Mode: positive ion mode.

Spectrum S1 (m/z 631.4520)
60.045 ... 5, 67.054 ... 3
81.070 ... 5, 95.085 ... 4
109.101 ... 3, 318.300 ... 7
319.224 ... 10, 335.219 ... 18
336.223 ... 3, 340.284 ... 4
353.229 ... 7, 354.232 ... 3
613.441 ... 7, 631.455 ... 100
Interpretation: Ion C36H64NaO7+, likely [M+Na]+ of C36H64O7; structure open. (p = 0.91). Eluted at 456 s.
Peaks:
631.455 C36H64NaO7+ (precursor)
613.441 C36H62NaO6+ loss of H2O
353.229 C18H34NaO5+
335.219 C18H32NaO4+
319.224 C18H32NaO3+
109.101 C8H13+
95.085 C7H11+
81.070 C6H9+
67.054 C5H7+

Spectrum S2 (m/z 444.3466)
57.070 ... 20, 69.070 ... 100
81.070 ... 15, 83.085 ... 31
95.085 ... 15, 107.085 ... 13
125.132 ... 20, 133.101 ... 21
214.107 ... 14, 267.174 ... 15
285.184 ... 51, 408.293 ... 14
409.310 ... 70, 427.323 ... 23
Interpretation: Ion C28H46NO3+, likely [M+NH4]+ of C28H42O3; structure open. (p = 0.97). Eluted at 459 s.
Possible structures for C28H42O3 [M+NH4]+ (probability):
(14alpha,22e)-14-hydroxyergosta-7,22-diene-3,6-dione, CC(C)C(C)C=CC(C)C1CCC2(O)C3=CC(=O)C4CC(=O)CCC4(C)C3CCC12C (0.10)
something else (0.90)
Peaks:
409.310 C28H41O2+ loss of H2O + NH3
285.184 C19H25O2+
133.101 C10H13+
125.132 C9H17+
107.085 C8H11+
95.085 C7H11+
83.085 C6H11+
81.070 C6H9+
69.070 C5H9+
57.070 C4H9+

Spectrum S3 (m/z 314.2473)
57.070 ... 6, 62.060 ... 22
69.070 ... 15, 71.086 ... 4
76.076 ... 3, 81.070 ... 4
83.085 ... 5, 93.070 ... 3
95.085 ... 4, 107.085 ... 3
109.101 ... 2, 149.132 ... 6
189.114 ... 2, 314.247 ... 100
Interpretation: Level 4: C21H32NO+. Eluted at 471 s.
Peaks:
314.247 C21H32NO+ (precursor)
189.114 C12H15NO+•
149.132 C11H17+
109.101 C8H13+
107.085 C8H11+
95.085 C7H11+
93.070 C7H9+
83.085 C6H11+
81.070 C6H9+
76.076 C3H10NO+
71.086 C5H11+
69.070 C5H9+
62.060 C2H8NO+
57.070 C4H9+

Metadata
Sample origin: Alternaria
MS platform: Q Exactive
Study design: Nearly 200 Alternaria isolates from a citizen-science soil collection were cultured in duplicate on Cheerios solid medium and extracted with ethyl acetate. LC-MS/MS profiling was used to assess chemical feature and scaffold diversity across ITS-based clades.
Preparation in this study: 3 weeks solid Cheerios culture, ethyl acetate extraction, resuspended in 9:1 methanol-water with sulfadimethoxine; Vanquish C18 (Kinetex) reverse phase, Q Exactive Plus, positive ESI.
Material: fungal culture extract
Extract: ethyl acetate
Method: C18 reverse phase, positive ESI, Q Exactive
Time: 3 weeks
Dataset: Chemical and Genetic Fungal Diversity
Tags: LCMS, ALTERNARIA
